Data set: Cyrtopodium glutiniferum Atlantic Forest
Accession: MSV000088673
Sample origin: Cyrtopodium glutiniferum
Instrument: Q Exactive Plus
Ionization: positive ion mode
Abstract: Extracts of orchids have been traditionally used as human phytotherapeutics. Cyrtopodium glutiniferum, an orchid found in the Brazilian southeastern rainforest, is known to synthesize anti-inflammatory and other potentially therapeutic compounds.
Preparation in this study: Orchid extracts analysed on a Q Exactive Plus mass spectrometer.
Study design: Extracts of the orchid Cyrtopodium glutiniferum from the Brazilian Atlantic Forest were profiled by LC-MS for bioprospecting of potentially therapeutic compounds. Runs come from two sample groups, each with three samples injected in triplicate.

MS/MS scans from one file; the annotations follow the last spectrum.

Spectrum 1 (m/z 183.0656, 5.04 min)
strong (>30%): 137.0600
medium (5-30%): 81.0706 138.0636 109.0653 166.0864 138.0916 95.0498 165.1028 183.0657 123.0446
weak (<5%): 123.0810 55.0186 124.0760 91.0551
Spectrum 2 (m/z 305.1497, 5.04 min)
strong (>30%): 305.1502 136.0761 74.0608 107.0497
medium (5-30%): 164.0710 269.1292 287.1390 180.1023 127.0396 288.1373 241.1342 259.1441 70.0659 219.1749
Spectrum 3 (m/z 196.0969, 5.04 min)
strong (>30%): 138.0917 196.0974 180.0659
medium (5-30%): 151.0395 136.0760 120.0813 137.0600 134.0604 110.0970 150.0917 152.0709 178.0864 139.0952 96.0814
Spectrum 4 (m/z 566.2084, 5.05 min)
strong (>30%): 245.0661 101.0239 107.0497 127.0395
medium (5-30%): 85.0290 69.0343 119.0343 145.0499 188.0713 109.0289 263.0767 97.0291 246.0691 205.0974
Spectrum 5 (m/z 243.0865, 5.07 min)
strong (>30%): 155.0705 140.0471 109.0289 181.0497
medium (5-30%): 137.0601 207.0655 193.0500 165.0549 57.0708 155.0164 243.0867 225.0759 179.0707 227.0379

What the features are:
1 (183.0656): C9H11O4+; most likely C9H10O4 as [M+H]+. No structure assigned. (p = 0.97).
Peak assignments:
  81.0706 C6H9+
  95.0498 C6H7O+
  109.0653 C7H9O+
  123.0446 C7H7O2+
  137.0600 C8H9O2+
  183.0657 precursor
2 (305.1497): Ion formula C16H21N2O4+; adduct and structure open.
Peak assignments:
  70.0659 C4H8N+
  74.0608 C3H8NO+
  107.0497 C7H7O+
  127.0396 C6H7O3+
  136.0761 C8H10NO+
  164.0710 C9H10NO2+
  180.1023 C10H14NO2+
  241.1342 C15H17N2O+
  269.1292 C16H17N2O2+
  305.1502 precursor
3 (196.0969): C10H14NO3+; most likely C10H13NO3 as [M+H]+. No structure assigned.
Peak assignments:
  96.0814 C6H10N+
  110.0970 C7H12N+
  120.0813 C8H10N+
  134.0604 C8H8NO+
  136.0760 C8H10NO+
  137.0600 C8H9O2+
  138.0917 C8H12NO+
  150.0917 C9H12NO+
  151.0395 C8H7O3+
  152.0709 C8H10NO2+
  178.0864 C10H12NO2+
  180.0659 C9H10NO3+
  196.0974 precursor
4 (566.2084): C23H36NO15+; most likely C23H32O15 as [M+NH4]+. No structure assigned. Class: Saccharolipids. (p = 0.99).
Peak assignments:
  69.0343 C4H5O+
  85.0290 C4H5O2+
  97.0291 C5H5O2+
  101.0239 C4H5O3+
  107.0497 C7H7O+
  109.0289 C6H5O2+
  119.0343 C4H7O4+
  127.0395 C6H7O3+
  145.0499 C6H9O4+
  188.0713 C11H10NO2+
  245.0661 C10H13O7+
  263.0767 C10H15O8+
5 (243.0865): C11H15O6+; most likely C11H14O6 as [M+H]+. No structure assigned. (p = 0.98).
Peak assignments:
  57.0708 C4H9+
  109.0289 C6H5O2+
  137.0601 C8H9O2+
  140.0471 C7H8O3+•
  155.0705 C8H11O3+
  165.0549 C9H9O3+
  179.0707 C10H11O3+
  181.0497 C9H9O4+
  193.0500 C10H9O4+
  207.0655 C11H11O4+
  225.0759 C11H13O5+
  243.0867 precursor
Chance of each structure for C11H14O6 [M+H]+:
  26% 2,3-dihydroxy-1-(4-hydroxy-3,5-dimethoxyphenyl)propan-1-one, COc1cc(C(=O)C(O)CO)cc(OC)c1O
  4% methyl 2-hydroxy-2-(4-hydroxy-3,5-dimethoxyphenyl)acetate, COC(=O)C(O)c1cc(OC)c(O)c(OC)c1
  70% not listed
